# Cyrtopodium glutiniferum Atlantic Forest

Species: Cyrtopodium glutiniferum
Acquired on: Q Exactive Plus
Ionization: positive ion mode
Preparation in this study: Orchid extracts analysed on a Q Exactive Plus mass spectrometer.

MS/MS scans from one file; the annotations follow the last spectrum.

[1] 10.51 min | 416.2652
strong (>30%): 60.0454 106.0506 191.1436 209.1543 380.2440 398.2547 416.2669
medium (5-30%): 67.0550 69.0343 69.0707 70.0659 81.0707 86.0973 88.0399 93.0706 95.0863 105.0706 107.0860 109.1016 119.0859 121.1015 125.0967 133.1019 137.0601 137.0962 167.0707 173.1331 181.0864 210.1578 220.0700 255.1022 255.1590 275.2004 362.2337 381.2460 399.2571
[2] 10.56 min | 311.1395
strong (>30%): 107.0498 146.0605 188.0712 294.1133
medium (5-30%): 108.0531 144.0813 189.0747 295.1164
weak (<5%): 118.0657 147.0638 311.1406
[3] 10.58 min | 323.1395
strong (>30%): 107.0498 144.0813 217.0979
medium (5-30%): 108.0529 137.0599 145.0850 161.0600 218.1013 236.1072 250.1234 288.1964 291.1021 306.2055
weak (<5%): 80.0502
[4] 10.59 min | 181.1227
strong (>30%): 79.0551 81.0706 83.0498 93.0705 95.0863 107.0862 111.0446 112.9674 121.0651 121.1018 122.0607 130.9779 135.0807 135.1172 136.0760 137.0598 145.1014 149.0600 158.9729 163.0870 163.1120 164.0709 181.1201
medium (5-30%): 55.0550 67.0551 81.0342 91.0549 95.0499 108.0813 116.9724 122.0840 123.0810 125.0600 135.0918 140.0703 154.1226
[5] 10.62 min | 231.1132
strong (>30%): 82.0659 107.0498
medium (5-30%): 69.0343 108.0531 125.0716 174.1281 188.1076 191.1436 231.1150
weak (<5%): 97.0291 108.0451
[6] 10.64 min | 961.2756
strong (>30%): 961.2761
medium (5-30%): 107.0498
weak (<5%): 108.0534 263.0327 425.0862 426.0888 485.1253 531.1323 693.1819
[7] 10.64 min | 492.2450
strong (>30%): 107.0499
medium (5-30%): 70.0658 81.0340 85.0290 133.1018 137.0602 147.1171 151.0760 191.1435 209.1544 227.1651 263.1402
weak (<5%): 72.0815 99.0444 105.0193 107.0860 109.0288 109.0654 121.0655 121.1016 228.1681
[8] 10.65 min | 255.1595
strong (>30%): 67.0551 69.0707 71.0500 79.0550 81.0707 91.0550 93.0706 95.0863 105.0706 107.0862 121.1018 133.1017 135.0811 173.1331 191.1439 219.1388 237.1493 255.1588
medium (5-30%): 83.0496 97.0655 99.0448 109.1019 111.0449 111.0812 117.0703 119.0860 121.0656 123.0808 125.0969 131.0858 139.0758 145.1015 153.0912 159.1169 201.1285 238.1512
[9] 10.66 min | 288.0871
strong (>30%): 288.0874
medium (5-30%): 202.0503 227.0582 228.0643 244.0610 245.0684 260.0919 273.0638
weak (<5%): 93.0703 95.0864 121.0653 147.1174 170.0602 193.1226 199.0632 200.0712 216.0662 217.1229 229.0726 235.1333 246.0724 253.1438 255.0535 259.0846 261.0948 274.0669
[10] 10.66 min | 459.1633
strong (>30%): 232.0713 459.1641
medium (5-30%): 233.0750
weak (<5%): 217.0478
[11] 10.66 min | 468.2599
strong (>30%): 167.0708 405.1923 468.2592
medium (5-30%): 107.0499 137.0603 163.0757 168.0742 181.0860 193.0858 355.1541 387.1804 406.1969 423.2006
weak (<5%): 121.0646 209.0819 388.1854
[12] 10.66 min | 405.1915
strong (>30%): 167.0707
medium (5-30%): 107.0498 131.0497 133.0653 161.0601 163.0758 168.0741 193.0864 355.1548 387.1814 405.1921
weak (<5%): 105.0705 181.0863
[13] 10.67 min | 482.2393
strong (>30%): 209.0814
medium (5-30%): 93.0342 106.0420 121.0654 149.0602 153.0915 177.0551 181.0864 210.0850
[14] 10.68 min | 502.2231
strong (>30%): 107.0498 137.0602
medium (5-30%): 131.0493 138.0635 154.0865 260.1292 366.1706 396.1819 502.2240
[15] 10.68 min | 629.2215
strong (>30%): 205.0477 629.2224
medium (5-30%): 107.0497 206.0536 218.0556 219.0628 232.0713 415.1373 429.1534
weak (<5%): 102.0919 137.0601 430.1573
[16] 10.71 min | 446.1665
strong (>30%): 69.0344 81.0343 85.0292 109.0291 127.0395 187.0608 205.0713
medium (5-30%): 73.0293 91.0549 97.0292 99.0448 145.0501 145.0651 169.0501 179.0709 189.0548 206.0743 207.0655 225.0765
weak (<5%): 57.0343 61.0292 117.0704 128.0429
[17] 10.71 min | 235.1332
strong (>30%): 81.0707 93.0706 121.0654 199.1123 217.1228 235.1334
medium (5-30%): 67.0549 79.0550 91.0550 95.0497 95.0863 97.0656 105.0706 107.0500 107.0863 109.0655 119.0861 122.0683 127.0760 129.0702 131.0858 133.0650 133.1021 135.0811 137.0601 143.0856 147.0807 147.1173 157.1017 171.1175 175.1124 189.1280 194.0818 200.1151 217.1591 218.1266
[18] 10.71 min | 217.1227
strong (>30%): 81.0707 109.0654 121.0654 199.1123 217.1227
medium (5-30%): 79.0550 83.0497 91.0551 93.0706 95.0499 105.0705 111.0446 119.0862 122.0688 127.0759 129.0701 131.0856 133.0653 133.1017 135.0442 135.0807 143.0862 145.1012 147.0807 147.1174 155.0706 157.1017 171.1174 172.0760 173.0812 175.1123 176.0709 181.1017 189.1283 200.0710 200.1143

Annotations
1 (416.2652): Ion formula C21H38NO7+; adduct and structure open. Estimated probability 0.96.
Annotated peaks: 416.2669: C21H38NO7+ (precursor); 398.2547: C21H36NO6+ (H2O lost); 362.2337: C21H32NO4+ (3 H2O lost); 209.1543: C13H21O2+; 191.1436: C13H19O+; 181.0864: C10H13O3+; 173.1331: C13H17+; 167.0707: C9H11O3+; 137.0962: C9H13O+; 137.0601: C8H9O2+; 133.1019: C10H13+; 125.0967: C8H13O+; 121.1015: C9H13+; 119.0859: C9H11+; 109.1016: C8H13+; 107.0860: C8H11+; 106.0506: C3H8NO3+; 105.0706: C8H9+; 95.0863: C7H11+; 93.0706: C7H9+; 88.0399: C3H6NO2+; 86.0973: C5H12N+; 81.0707: C6H9+; 70.0659: C4H8N+; 69.0707: C5H9+; 69.0343: C4H5O+; 67.0550: C5H7+; 60.0454: C2H6NO+
2 (311.1395): [M+H]+ of C18H18N2O3; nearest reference C(=O)(O)C(Cc1c[nH]c2ccccc12)NCc1ccccc1O, or a close isomer.
Annotated peaks: 311.1406: C18H19N2O3+ (precursor); 294.1133: C18H16NO3+ (NH3 lost); 188.0712: C11H10NO2+ (C7H9NO lost); 146.0605: C9H8NO+ (C9H11NO2 lost); 144.0813: C10H10N+ (C8H9NO3 lost); 118.0657: C8H8N+ (C10H11NO3 lost); 107.0498: C7H7O+
3 (323.1395): C19H19N2O3+; most likely C19H18N2O3 as [M+H]+. No structure assigned. Estimated probability 0.93.
Structure candidates for C19H18N2O3 [M+H]+, most likely first: O=C(O)C1Cc2c([nH]c3ccccc23)CN1Cc1ccc(O)cc1 0.41; other 0.59
Annotated peaks: 250.1234: C17H16NO+ (C2H3NO2 lost); 217.0979: C12H13N2O2+ (C7H6O lost); 161.0600: C10H9O2+ (C9H10N2O lost); 144.0813: C10H10N+ (C9H9NO3 lost); 137.0599: C8H9O2+ (C11H10N2O lost); 107.0498: C7H7O+; 80.0502: C5H6N+
4 (181.1227): Ion formula C11H17O2+; adduct and structure open.
Structure candidates for C11H16O2 [M+H]+, most likely first: Dihydroactinidiolide, CC1(C)CCCC2(C)OC(=O)C=C12 0.34; other 0.66
Annotated peaks: 163.1120: C11H15O+ (H2O lost); 145.1014: C11H13+ (2 H2O lost); 137.0598: C8H9O2+ (C3H8 lost); 135.1172: C10H15+ (CH2O2 lost); 135.0807: C9H11O+ (C2H6O lost); 125.0600: C7H9O2+ (C4H8 lost); 123.0810: C8H11O+ (C3H6O lost); 121.1018: C9H13+ (C2H4O2 lost); 121.0651: C8H9O+ (C3H8O lost); 111.0446: C6H7O2+ (C5H10 lost); 107.0862: C8H11+ (C3H6O2 lost); 95.0863: C7H11+ (C4H6O2 lost); 95.0499: C6H7O+ (C5H10O lost); 93.0705: C7H9+ (C4H8O2 lost); 91.0549: C7H7+ (C4H10O2 lost); 83.0498: C5H7O+ (C6H10O lost); 81.0706: C6H9+ (C5H8O2 lost); 81.0342: C5H5O+ (C6H12O lost); 79.0551: C6H7+ (C5H10O2 lost); 67.0551: C5H7+ (C6H10O2 lost); 55.0550: C4H7+ (C7H10O2 lost)
5 (231.1132): C13H15N2O2+; most likely C13H14N2O2 as [M+H]+. No structure assigned.
Structure candidates for C13H14N2O2 [M+H]+, most likely first: N-[(4-hydroxyphenyl)methyl]-1-methylpyrrole-2-carboxamide, Cn1cccc1C(=O)NCc1ccc(O)cc1 0.18; other 0.82
Annotated peaks: 231.1150: C13H15N2O2+ (precursor); 188.1076: C12H14NO+ (HNCO lost); 125.0716: C6H9N2O+ (C7H6O lost); 108.0451: C6H6NO+ (C7H9NO lost); 107.0498: C7H7O+ (C6H8N2O lost); 97.0291: C5H5O2+ (C8H10N2 lost); 82.0659: C5H8N+ (C8H7NO2 lost); 69.0343: C4H5O+ (C9H10N2O lost)
6 (961.2756): Not annotated.
7 (492.2450): Ion formula C22H38NO11+; adduct and structure open.
Annotated peaks: 227.1651: C13H23O3+; 209.1544: C13H21O2+; 191.1435: C13H19O+; 151.0760: C9H11O2+; 147.1171: C11H15+; 137.0602: C8H9O2+; 133.1018: C10H13+; 121.1016: C9H13+; 121.0655: C8H9O+; 109.0654: C7H9O+; 109.0288: C6H5O2+; 107.0860: C8H11+; 107.0499: C7H7O+; 105.0193: C3H5O4+; 99.0444: C5H7O2+; 85.0290: C4H5O2+; 81.0340: C5H5O+
8 (255.1595): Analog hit: FA 18:2;O3 | [M+H-H2O]+ | delta -56.0626 | -C4H8. That gives C14H23O4+. The scaffold is a hypothesis.
Annotated peaks: 255.1588: C14H23O4+ (precursor); 237.1493: C14H21O3+ (H2O lost); 219.1388: C14H19O2+ (2 H2O lost); 201.1285: C14H17O+ (3 H2O lost); 173.1331: C13H17+ (CH6O4 lost); 159.1169: C12H15+ (C2H8O4 lost); 145.1015: C11H13+ (C3H10O4 lost); 139.0758: C8H11O2+ (C6H12O2 lost); 135.0811: C9H11O+ (C5H12O3 lost); 133.1017: C10H13+ (C4H10O4 lost); 131.0858: C10H11+ (C4H12O4 lost); 125.0969: C8H13O+ (C6H10O3 lost); 123.0808: C8H11O+ (C6H12O3 lost); 121.1018: C9H13+ (C5H10O4 lost); 121.0656: C8H9O+ (C6H14O3 lost); 119.0860: C9H11+ (C5H12O4 lost); 117.0703: C9H9+ (C5H14O4 lost); 111.0812: C7H11O+ (C7H12O3 lost); 109.1019: C8H13+ (C6H10O4 lost); 107.0862: C8H11+ (C6H12O4 lost); 105.0706: C8H9+ (C6H14O4 lost); 97.0655: C6H9O+ (C8H14O3 lost); 95.0863: C7H11+ (C7H12O4 lost); 93.0706: C7H9+ (C7H14O4 lost); 91.0550: C7H7+ (C7H16O4 lost); 83.0496: C5H7O+ (C9H16O3 lost); 81.0707: C6H9+ (C8H14O4 lost); 79.0550: C6H7+ (C8H16O4 lost); 69.0707: C5H9+ (C9H14O4 lost); 67.0551: C5H7+ (C9H16O4 lost)
9 (288.0871): C15H14NO5+; most likely C15H13NO5 as [M+H]+. No structure assigned.
Annotated peaks: 288.0874: C15H14NO5+ (precursor); 273.0638: C14H11NO5+•; 259.0846: C14H13NO4+•; 255.0535: C14H9NO4+•; 244.0610: C13H10NO4+ (C2H4O lost); 227.0582: C13H9NO3+•; 216.0662: C12H10NO3+ (C3H4O2 lost); 202.0503: C11H8NO3+ (C4H6O2 lost); 200.0712: C12H10NO2+ (C3H4O3 lost); 199.0632: C12H9NO2+•; 170.0602: C11H8NO+ (C4H6O4 lost); 121.0653: C8H9O+ (C7H5NO4 lost); 93.0703: C7H9+ (C8H5NO5 lost)
10 (459.1633): C22H28NaO9+; most likely C22H28O9 as [M+Na]+. No structure assigned.
Structure candidates for C22H28O9 [M+Na]+, most likely first: COc1cc(C(O)C(CO)Oc2c(OC)cc(C=CCO)cc2OC)cc(OC)c1O 0.49; other 0.51
Annotated peaks: 459.1641: C22H28NaO9+ (precursor); 232.0713: C11H13NaO4+•; 217.0478: C10H10NaO4+
11 (468.2599): C24H38NO8+; most likely C24H34O8 as [M+NH4]+. No structure assigned. Estimated probability 0.94.
Structure candidates for C24H34O8 [M+NH4]+, most likely first: COCC(Cc1cc(OC)c(O)c(OC)c1)C(COC)Cc1cc(OC)c(O)c(OC)c1 (in silico) 0.15; other 0.85
Annotated peaks: 468.2592: C24H38NO8+ (precursor); 405.1923: C22H29O7+ (C2H9NO lost); 209.0819: C11H13O4+; 181.0860: C10H13O3+; 167.0708: C9H11O3+; 163.0757: C10H11O2+; 137.0603: C8H9O2+; 121.0646: C8H9O+; 107.0499: C7H7O+
12 (405.1915): Ion formula C22H29O7+; adduct and structure open.
Annotated peaks: 405.1921: C22H29O7+ (precursor); 387.1814: C22H27O6+ (H2O lost); 193.0864: C11H13O3+; 181.0863: C10H13O3+; 167.0707: C9H11O3+; 163.0758: C10H11O2+; 161.0601: C10H9O2+; 133.0653: C9H9O+; 131.0497: C9H7O+; 107.0498: C7H7O+; 105.0705: C8H9+
13 (482.2393): C24H36NO9+; most likely C24H32O9 as [M+NH4]+. No structure assigned.
Annotated peaks: 209.0814: C11H13O4+; 181.0864: C10H13O3+; 177.0551: C10H9O3+; 153.0915: C9H13O2+; 149.0602: C9H9O2+; 121.0654: C8H9O+; 93.0342: C6H5O+
14 (502.2231): Not annotated.
15 (629.2215): C30H38NaO13+; most likely C30H38O13 as [M+Na]+. No structure assigned. Estimated probability 0.99.
Structure candidates for C30H38O13 [M+Na]+, most likely first: COc1cc(C(O)C(CO)Oc2c(OC)cc(C(O)C(CO)Oc3c(OC)cc(CO)cc3OC)cc2OC)ccc1O (in silico) 0.19; other 0.81
Annotated peaks: 629.2224: C30H38NaO13+ (precursor); 429.1534: C21H26NaO8+; 415.1373: C20H24NaO8+; 232.0713: C11H13NaO4+•; 218.0556: C10H11NaO4+•; 205.0477: C9H10NaO4+; 137.0601: C8H9O2+; 107.0497: C7H7O+
16 (446.1665): C19H28NO11+; most likely C19H24O11 as [M+NH4]+. No structure assigned.
Annotated peaks: 225.0765: C11H13O5+; 207.0655: C11H11O4+; 205.0713: C8H13O6+; 189.0548: C11H9O3+; 187.0608: C8H11O5+; 179.0709: C10H11O3+; 169.0501: C8H9O4+; 145.0651: C10H9O+; 145.0501: C6H9O4+; 127.0395: C6H7O3+; 117.0704: C9H9+; 109.0291: C6H5O2+; 99.0448: C5H7O2+; 97.0292: C5H5O2+; 91.0549: C7H7+; 85.0292: C4H5O2+; 81.0343: C5H5O+; 73.0293: C3H5O2+; 69.0344: C4H5O+; 61.0292: C2H5O2+; 57.0343: C3H5O+
17 (235.1332): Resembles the [M+H]+ spectrum of Rupestonic acid (C=C(C(=O)O)C1CCC(C)C2CC(=O)C(C)=C2C1, m/z 249.1485); the precursor differs by -CH2. Formula C14H18O3, [M+H]+. The scaffold is a hypothesis.
Annotated peaks: 235.1334: C14H19O3+ (precursor); 217.1228: C14H17O2+ (H2O lost); 199.1123: C14H15O+ (2 H2O lost); 189.1280: C13H17O+ (CH2O2 lost); 175.1124: C12H15O+ (C2H4O2 lost); 171.1175: C13H15+ (CH2O2 + H2O lost); 157.1017: C12H13+ (C2H6O3 lost); 147.1173: C11H15+ (C3H4O3 lost); 147.0807: C10H11O+ (C4H8O2 lost); 143.0856: C11H11+ (C3H8O3 lost); 135.0811: C9H11O+ (C5H8O2 lost); 133.1021: C10H13+ (C4H6O3 lost); 133.0650: C9H9O+ (C5H10O2 lost); 131.0858: C10H11+ (C4H8O3 lost); 129.0702: C10H9+ (C4H10O3 lost); 121.0654: C8H9O+ (C6H10O2 lost); 119.0861: C9H11+ (C5H8O3 lost); 109.0655: C7H9O+ (C7H10O2 lost); 107.0863: C8H11+ (C6H8O3 lost); 107.0500: C7H7O+ (C7H12O2 lost); 105.0706: C8H9+ (C6H10O3 lost); 97.0656: C6H9O+ (C8H10O2 lost); 95.0863: C7H11+ (C7H8O3 lost); 95.0497: C6H7O+ (C8H12O2 lost); 93.0706: C7H9+ (C7H10O3 lost); 91.0550: C7H7+ (C7H12O3 lost); 81.0707: C6H9+ (C8H10O3 lost); 79.0550: C6H7+ (C8H12O3 lost); 67.0549: C5H7+ (C9H12O3 lost)
18 (217.1227): Ion formula C14H17O2+; adduct and structure open.
Annotated peaks: 217.1227: C14H17O2+ (precursor); 199.1123: C14H15O+ (H2O lost); 189.1283: C13H17O+ (CO lost); 181.1017: C14H13+ (2 H2O lost); 175.1123: C12H15O+ (C2H2O lost); 171.1174: C13H15+ (CH2O2 lost); 157.1017: C12H13+ (C2H4O2 lost); 147.1174: C11H15+ (C3H2O2 lost); 147.0807: C10H11O+ (C4H6O lost); 145.1012: C11H13+ (C3H4O2 lost); 143.0862: C11H11+ (C3H6O2 lost); 135.0807: C9H11O+ (C5H6O lost); 135.0442: C8H7O2+ (C6H10 lost); 133.1017: C10H13+ (C4H4O2 lost); 133.0653: C9H9O+ (C5H8O lost); 131.0856: C10H11+ (C4H6O2 lost); 129.0701: C10H9+ (C4H8O2 lost); 127.0759: C7H11O2+ (C7H6 lost); 121.0654: C8H9O+ (C6H8O lost); 119.0862: C9H11+ (C5H6O2 lost); 111.0446: C6H7O2+ (C8H10 lost); 109.0654: C7H9O+ (C7H8O lost); 105.0705: C8H9+ (C6H8O2 lost); 95.0499: C6H7O+ (C8H10O lost); 93.0706: C7H9+ (C7H8O2 lost); 91.0551: C7H7+ (C7H10O2 lost); 83.0497: C5H7O+ (C9H10O lost); 81.0707: C6H9+ (C8H8O2 lost); 79.0550: C6H7+ (C8H10O2 lost)
